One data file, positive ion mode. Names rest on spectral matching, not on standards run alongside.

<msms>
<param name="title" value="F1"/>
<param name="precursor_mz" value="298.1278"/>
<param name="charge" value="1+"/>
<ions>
<ion mz="234.1122" y="1000" annotation="C13H16NO3+"/>
<ion mz="120.0800" y="542" annotation="C8H10N+"/>
<ion mz="216.1015" y="492" annotation="C13H14NO2+"/>
<ion mz="262.1073" y="337" annotation="C14H16NO4+"/>
<ion mz="156.0802" y="325" annotation="C11H10N+"/>
<ion mz="174.0906" y="283" annotation="C11H12NO+"/>
<ion mz="144.0815" y="258"/>
<ion mz="131.0571" y="242"/>
<ion mz="132.0800" y="223" annotation="C9H10N+"/>
<ion mz="198.0922" y="200"/>
</ions>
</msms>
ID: Ion C14H20NO6+, likely [M+H]+ of C14H19NO6; structure open. Likely class: Carboxylic acids and derivatives. Confidence 0.97. Elutes at 0.4 min.
Ranked candidates for C14H19NO6 [M+H]+: O=C(O)C(Cc1ccccc1)NCC1(O)OCC(O)C1O: 0.28 | O=CC(NC(Cc1ccccc1)C(=O)O)C(O)C(O)CO (in silico): 0.05 | O=C(O)C(Cc1ccccc1)N=CC(O)C(O)C(O)CO (in silico): 0.03 | not listed: 0.64

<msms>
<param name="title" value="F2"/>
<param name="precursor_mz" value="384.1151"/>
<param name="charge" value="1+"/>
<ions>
<ion mz="252.0724" y="1000" annotation="C9H10N5O4+ from *n1cnc2c(NC(CC(=O)O)C(=O)O)ncnc21"/>
<ion mz="162.0772" y="202" annotation="C7H8N5+"/>
<ion mz="234.0611" y="159" annotation="C9H8N5O3+"/>
<ion mz="136.0613" y="156" annotation="C5H6N5+ protonated adenine"/>
<ion mz="188.0567" y="150"/>
<ion mz="192.0514" y="140" annotation="C7H6N5O2+"/>
<ion mz="253.0757" y="104"/>
<ion mz="206.0660" y="101"/>
<ion mz="384.1176" y="33" annotation="precursor"/>
<ion mz="235.0637" y="31"/>
</ions>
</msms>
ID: Putatively S-N6-succinyladenosine (C14H17N5O8, [M+H]+): O=C(O)CC(Nc1ncnc2c1ncn2C1OC(CO)C(O)C1O)C(=O)O Isomers are not excluded. Elutes at 0.6 min.

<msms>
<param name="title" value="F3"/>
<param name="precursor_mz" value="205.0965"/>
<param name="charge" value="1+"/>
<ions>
<ion mz="146.0591" y="1000" annotation="C9H8NO+"/>
<ion mz="118.0646" y="893" annotation="C8H8N+ from *c1c[nH]c2ccccc12"/>
<ion mz="143.0719" y="504" annotation="C10H9N+•"/>
<ion mz="144.0798" y="492" annotation="C10H10N+"/>
<ion mz="132.0801" y="329" annotation="C9H10N+ from *Cc1c[nH]c2ccccc12"/>
<ion mz="142.0641" y="264" annotation="C10H8N+"/>
<ion mz="130.0646" y="188" annotation="C9H8N+ indolylmethyl (quinolinium)"/>
<ion mz="170.0596" y="175" annotation="C11H8NO+"/>
<ion mz="159.0910" y="169" annotation="C10H11N2+ tryptophan immonium"/>
<ion mz="115.0537" y="156" annotation="C9H7+"/>
</ions>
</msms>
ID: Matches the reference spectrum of Tryptophan. Formula C11H12N2O2, ion [M+H]+, structure NC(Cc1c[nH]c2ccccc12)C(=O)O. Elutes at 0.7 min.

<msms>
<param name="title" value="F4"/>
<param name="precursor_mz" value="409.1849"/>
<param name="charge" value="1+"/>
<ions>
<ion mz="188.0697" y="1000" annotation="C11H10NO2+"/>
<ion mz="146.0594" y="240" annotation="C9H8NO+"/>
<ion mz="205.0949" y="193" annotation="C11H13N2O2+"/>
<ion mz="189.0743" y="136"/>
<ion mz="159.0885" y="69"/>
<ion mz="120.0819" y="34"/>
<ion mz="144.0759" y="31"/>
<ion mz="170.0601" y="30"/>
<ion mz="235.1065" y="27"/>
<ion mz="190.0797" y="24"/>
</ions>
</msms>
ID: Ion formula C22H25N4O4+; adduct and structure open. Likely class: Indoles and derivatives. Confidence 0.99. Elutes at 0.8 min.
Ranked candidates for C11H12N2O2 [2M+H]+: Tryptophan, NC(Cc1c[nH]c2ccccc12)C(=O)O: 0.30 | not listed: 0.70

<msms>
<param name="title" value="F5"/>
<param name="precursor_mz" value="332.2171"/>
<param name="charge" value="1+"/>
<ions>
<ion mz="173.1282" y="1000" annotation="C8H17N2O2+"/>
<ion mz="86.0964" y="347" annotation="C5H12N+"/>
<ion mz="128.1071" y="281" annotation="C7H14NO+"/>
<ion mz="149.0588" y="176" annotation="C9H9O2+"/>
<ion mz="174.1312" y="153"/>
<ion mz="129.1014" y="134" annotation="C6H13N2O+"/>
<ion mz="130.0634" y="114"/>
<ion mz="84.0822" y="97"/>
<ion mz="201.1204" y="83"/>
<ion mz="120.0807" y="81" annotation="C8H10N+"/>
</ions>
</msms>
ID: Ion C15H30N3O5+, likely [M+H]+ of C15H29N3O5; structure open. Confidence 0.93. Elutes at 3.3 min.
Ranked candidates for C15H29N3O5 [M+H]+: Ser-Leu-Leu, CC(C)CC(NC(=O)C(CC(C)C)NC(=O)C(N)CO)C(=O)O: 0.15 | Ser-Ile-Leu, CCC(C)C(NC(=O)C(N)CO)C(=O)NC(CC(C)C)C(=O)O: 0.05 | Ser-Leu-Ile, CCC(C)C(NC(=O)C(CC(C)C)NC(=O)C(N)CO)C(=O)O: 0.04 | Ser-Ile-Ile, CCC(C)C(NC(=O)C(NC(=O)C(N)CO)C(C)CC)C(=O)O: 0.04 | not listed: 0.72

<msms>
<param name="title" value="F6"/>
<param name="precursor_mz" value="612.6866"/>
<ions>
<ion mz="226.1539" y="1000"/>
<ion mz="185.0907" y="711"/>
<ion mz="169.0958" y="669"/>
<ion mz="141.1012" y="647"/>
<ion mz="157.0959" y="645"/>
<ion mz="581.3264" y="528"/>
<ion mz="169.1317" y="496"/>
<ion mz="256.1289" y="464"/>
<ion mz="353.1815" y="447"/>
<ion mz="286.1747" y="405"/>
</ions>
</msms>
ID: No confident match or formula. Elutes at 3.4 min.

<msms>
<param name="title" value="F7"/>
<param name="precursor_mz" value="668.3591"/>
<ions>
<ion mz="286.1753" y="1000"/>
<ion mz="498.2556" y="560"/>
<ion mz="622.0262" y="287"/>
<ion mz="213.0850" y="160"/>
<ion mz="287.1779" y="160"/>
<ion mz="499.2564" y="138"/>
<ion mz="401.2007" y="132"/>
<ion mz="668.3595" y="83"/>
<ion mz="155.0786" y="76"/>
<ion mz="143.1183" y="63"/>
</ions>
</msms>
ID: Not annotated. Elutes at 3.5 min.

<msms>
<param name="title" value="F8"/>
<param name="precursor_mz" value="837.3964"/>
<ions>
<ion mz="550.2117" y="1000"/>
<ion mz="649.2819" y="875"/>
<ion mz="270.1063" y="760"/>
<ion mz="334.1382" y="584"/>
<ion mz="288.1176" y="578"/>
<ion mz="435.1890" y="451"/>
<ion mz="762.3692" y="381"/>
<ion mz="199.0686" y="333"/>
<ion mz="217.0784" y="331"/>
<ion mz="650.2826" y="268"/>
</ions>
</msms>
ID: No confident match or formula. Elutes at 4.1 min.

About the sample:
Source given for the study: food metagenome
Mass spectrometer: maXis
Run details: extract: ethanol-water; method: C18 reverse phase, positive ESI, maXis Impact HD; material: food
Study: GFOP - Food - Plate1-26;28
Tags: Food, Global FoodOmics, GFOP, Beverage
Repository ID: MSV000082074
